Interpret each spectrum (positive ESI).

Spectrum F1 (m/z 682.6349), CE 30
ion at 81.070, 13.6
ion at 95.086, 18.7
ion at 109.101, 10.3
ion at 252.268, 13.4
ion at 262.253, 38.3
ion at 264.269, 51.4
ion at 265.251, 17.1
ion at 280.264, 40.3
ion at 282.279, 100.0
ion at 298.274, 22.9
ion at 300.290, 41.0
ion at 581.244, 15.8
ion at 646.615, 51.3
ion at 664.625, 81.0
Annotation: C42H84NO5+; most likely C42H83NO5 as [M+H]+. No structure assigned. Class: Sphingolipids. Eluted at 6.7 min.
Peak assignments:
664.625 C42H82NO4+
646.615 C42H80NO3+
300.290 C18H38NO2+
298.274 C18H36NO2+
282.279 C18H36NO+
280.264 C18H34NO+
264.269 C18H34N+
262.253 C18H32N+
252.268 C17H34N+
109.101 C8H13+
95.086 C7H11+
81.070 C6H9+

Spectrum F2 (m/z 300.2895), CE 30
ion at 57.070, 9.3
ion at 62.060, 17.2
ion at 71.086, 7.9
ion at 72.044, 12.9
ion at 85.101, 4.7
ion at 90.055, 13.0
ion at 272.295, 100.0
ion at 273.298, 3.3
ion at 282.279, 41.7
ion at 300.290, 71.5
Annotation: The ion is C18H38NO2+. May be an in-source fragment of F1. Eluted at 6.7 min.
Peak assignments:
300.290 precursor
282.279 C18H36NO+
272.295 C17H38NO+
90.055 C3H8NO2+
85.101 C6H13+
72.044 C3H6NO+
71.086 C5H11+
62.060 C2H8NO+
57.070 C4H9+

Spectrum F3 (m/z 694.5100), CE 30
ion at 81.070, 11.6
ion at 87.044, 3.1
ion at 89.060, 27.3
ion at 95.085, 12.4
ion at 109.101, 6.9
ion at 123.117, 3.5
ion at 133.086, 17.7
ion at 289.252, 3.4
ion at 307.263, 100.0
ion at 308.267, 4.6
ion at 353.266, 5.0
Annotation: C36H72NO11+; most likely C36H68O11 as [M+NH4]+. No structure assigned. Eluted at 7.1 min.
Structure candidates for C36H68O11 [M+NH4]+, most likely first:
22% CCCCCC=CCC=CCCCCCCCC(=O)OCCOCCOCCOCCOCCOCCOCCOCCOCCO (in silico)
78% not listed
Peak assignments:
307.263 C20H35O2+
133.086 C6H13O3+
109.101 C8H13+
95.085 C7H11+
89.060 C4H9O2+
81.070 C6H9+

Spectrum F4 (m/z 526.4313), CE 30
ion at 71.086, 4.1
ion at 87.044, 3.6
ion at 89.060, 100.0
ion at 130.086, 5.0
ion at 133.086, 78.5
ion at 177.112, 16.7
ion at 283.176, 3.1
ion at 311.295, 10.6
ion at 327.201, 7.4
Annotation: C27H60NO8+; most likely C27H56O8 as [M+NH4]+. No structure assigned. Eluted at 6.8 min.
Structure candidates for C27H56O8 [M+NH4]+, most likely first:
19% CCCCCCCCCCCCCOCCOCCOCCOCCOCCOCCOCCO
10% CCCCCCCCCCCC(C)OCCOCCOCCOCCOCCOCCOCCO (in silico)
71% not listed
Peak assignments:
327.201 C14H31O8+
71.086 C5H11+

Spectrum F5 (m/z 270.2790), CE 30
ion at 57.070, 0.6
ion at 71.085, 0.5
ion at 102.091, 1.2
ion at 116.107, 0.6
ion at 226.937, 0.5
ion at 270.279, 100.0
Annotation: C17H36NO+; most likely C17H35NO as [M+H]+. No structure assigned. Eluted at 7.0 min.
Peak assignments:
270.279 precursor
116.107 C6H14NO+
102.091 C5H12NO+
71.085 C5H11+
57.070 C4H9+

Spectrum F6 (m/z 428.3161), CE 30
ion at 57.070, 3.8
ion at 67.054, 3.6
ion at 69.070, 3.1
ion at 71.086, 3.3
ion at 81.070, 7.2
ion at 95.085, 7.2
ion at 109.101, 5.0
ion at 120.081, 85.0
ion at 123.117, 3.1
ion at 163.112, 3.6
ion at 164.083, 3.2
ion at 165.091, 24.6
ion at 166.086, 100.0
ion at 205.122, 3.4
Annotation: C27H42NO3+; most likely C27H41NO3 as [M+H]+. No structure assigned. Class: Carboxylic acids and derivatives. Eluted at 6.8 min.
Peak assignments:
166.086 C9H12NO2+
165.091 C10H13O2+
120.081 C8H10N+
109.101 C8H13+
95.085 C7H11+
81.070 C6H9+

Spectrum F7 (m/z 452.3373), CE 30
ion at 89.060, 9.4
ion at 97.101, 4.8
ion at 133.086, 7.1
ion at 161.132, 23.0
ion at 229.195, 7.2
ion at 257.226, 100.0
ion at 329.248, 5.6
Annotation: The ion is C26H46NO5+. Eluted at 7.2 min.
Peak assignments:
257.226 C19H29+
229.195 C17H25+
161.132 C12H17+
97.101 C7H13+

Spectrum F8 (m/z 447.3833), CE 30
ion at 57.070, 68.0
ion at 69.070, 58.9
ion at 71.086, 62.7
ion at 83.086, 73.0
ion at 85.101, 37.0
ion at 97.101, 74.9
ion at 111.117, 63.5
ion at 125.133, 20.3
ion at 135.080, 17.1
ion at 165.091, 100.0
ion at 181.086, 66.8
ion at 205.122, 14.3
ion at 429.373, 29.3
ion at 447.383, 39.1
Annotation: C29H51O3+; most likely C29H50O3 as [M+H]+. No structure assigned. Eluted at 7.2 min.
Structure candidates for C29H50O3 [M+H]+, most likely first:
30% Tocopherylquinone, CC1=C(C)C(=O)C(CCC(C)(O)CCCC(C)CCCC(C)CCCC(C)C)=C(C)C1=O
16% Cc1c(O)c(C)c2c(c1CO)OC(C)(CCCC(C)CCCC(C)CCCC(C)C)CC2
10% CC1=C(C)C2(O)OC(C)(CCCC(C)CCCC(C)CCCC(C)C)CCC2=C(C)C1=O
7% CC1=C(C)C2=C(CCC(C)(CCCC(C)CCCC(C)CCCC(C)C)O2)C(C)(O)C1=O
6% Cc1c(C)c2c(c(C)c1OO)CCC(C)(CCCC(C)CCCC(C)CCCC(C)C)O2
31% not listed
Peak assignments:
447.383 precursor
429.373 C29H49O2+
205.122 C13H17O2+
181.086 C10H13O3+
165.091 C10H13O2+
135.080 C9H11O+
125.133 C9H17+
111.117 C8H15+
97.101 C7H13+
85.101 C6H13+
83.086 C6H11+
71.086 C5H11+
69.070 C5H9+
57.070 C4H9+

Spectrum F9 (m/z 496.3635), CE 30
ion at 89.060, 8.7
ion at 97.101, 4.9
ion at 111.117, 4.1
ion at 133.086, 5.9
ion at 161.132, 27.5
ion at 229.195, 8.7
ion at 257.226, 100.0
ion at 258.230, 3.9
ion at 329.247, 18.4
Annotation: C28H50NO6+; most likely C28H46O6 as [M+NH4]+. No structure assigned. Eluted at 7.1 min.
Structure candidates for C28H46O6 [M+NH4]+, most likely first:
7% CC(C)C1=CC2=CCC3C(C)(C(=O)OCCOCCOCCOCCO)CCCC3(C)C2CC1 (in silico)
6% C=CC1(C)CCC2C(=CCC3C(C)(C(=O)OCCOCCOCCOCCO)CCCC23C)C1 (in silico)
87% not listed
Peak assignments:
257.226 C19H29+
229.195 C17H25+
161.132 C12H17+
111.117 C8H15+
97.101 C7H13+

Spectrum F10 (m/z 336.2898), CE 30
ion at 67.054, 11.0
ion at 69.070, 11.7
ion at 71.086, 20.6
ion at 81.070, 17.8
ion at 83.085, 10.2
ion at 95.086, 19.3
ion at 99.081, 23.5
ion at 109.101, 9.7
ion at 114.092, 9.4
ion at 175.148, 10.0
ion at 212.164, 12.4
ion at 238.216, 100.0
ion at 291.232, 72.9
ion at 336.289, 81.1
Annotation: C21H38NO2+; most likely C21H37NO2 as [M+H]+. No structure assigned. Eluted at 7.1 min.
Peak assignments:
336.289 precursor
291.232 C19H31O2+
238.216 C15H28NO+
212.164 C12H22NO2+
175.148 C13H19+
114.092 C6H12NO+
109.101 C8H13+
99.081 C6H11O+
95.086 C7H11+
83.085 C6H11+
81.070 C6H9+
71.086 C5H11+
69.070 C5H9+
67.054 C5H7+

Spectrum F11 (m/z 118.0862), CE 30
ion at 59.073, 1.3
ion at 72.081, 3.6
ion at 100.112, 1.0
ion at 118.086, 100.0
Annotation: The ion is C5H12NO2+. Eluted at 7.2 min.
Peak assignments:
118.086 precursor
72.081 C4H10N+

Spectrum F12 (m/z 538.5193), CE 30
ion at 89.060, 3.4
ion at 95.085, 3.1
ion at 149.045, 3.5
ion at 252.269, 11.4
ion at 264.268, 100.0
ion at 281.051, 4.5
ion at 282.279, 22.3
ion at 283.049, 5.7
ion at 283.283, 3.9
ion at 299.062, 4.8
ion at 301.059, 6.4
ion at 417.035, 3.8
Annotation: ceramide; Cer 18:1;O2/16:0; C34H67NO3; [M+H]+. Eluted at 7.2 min.
Peak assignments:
282.279 C18H36NO+
264.268 C18H34N+
252.269 C17H34N+

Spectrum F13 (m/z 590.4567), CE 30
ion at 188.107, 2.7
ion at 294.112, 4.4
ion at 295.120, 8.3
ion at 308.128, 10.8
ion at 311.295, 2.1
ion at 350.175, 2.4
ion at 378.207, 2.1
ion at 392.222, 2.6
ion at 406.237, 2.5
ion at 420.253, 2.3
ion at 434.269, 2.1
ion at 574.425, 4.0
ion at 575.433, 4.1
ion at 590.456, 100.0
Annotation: The ion is best explained as C39H60NO3+. Eluted at 6.7 min.
Peak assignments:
590.456 precursor
575.433 C38H57NO3+•
574.425 C38H56NO3+
434.269 C28H36NO3+
420.253 C27H34NO3+
406.237 C26H32NO3+
392.222 C25H30NO3+
378.207 C24H28NO3+
350.175 C22H24NO3+
311.295 C20H39O2+
308.128 C19H18NO3+
295.120 C18H17NO3+•
294.112 C18H16NO3+
188.107 C12H14NO+

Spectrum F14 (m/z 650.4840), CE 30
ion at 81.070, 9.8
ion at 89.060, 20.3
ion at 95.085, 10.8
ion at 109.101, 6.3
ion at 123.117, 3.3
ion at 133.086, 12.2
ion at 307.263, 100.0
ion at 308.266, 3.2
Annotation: C34H68NO10+; most likely C34H64O10 as [M+NH4]+. No structure assigned. Class: Fatty Acyls. Eluted at 7.2 min.
Structure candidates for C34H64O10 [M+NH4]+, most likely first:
19% CCCCCC=CCC=CCCCCCCCC(=O)OCCOCCOCCOCCOCCOCCOCCOCCO (in silico)
81% not listed
Peak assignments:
307.263 C20H35O2+
109.101 C8H13+
95.085 C7H11+
81.070 C6H9+

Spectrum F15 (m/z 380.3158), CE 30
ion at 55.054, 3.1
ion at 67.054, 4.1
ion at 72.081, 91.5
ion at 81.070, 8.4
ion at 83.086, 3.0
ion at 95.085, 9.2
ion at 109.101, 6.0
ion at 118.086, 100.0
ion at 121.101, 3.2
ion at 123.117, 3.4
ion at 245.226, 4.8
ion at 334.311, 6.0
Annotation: C23H42NO3+; most likely C23H41NO3 as [M+H]+. No structure assigned. Eluted at 6.7 min.
Peak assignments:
334.311 C22H40NO+
245.226 C18H29+
118.086 C5H12NO2+
109.101 C8H13+
95.085 C7H11+
81.070 C6H9+
72.081 C4H10N+
67.054 C5H7+

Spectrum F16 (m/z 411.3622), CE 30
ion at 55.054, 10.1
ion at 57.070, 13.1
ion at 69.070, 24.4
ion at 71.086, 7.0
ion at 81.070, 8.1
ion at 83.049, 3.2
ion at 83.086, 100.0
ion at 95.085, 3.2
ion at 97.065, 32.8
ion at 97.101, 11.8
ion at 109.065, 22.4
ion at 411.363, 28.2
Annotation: The ion is C29H47O+. Eluted at 6.6 min.
Peak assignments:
411.363 precursor
109.065 C7H9O+
97.101 C7H13+
97.065 C6H9O+
83.086 C6H11+
81.070 C6H9+
71.086 C5H11+
69.070 C5H9+
57.070 C4H9+
55.054 C4H7+

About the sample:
Organism or sample type: Lacticaseibacillus casei
Mass spectrometer: Thermo Orbitrap Exploris 120
Time: 2 hours
Treatment: hydrogen peroxide oxidative stress
Material: bacterial cells
Genotype: wild type
Medium: MRS
Dose: 1.5 mM
Method: positive ion mode, reversed phase
Data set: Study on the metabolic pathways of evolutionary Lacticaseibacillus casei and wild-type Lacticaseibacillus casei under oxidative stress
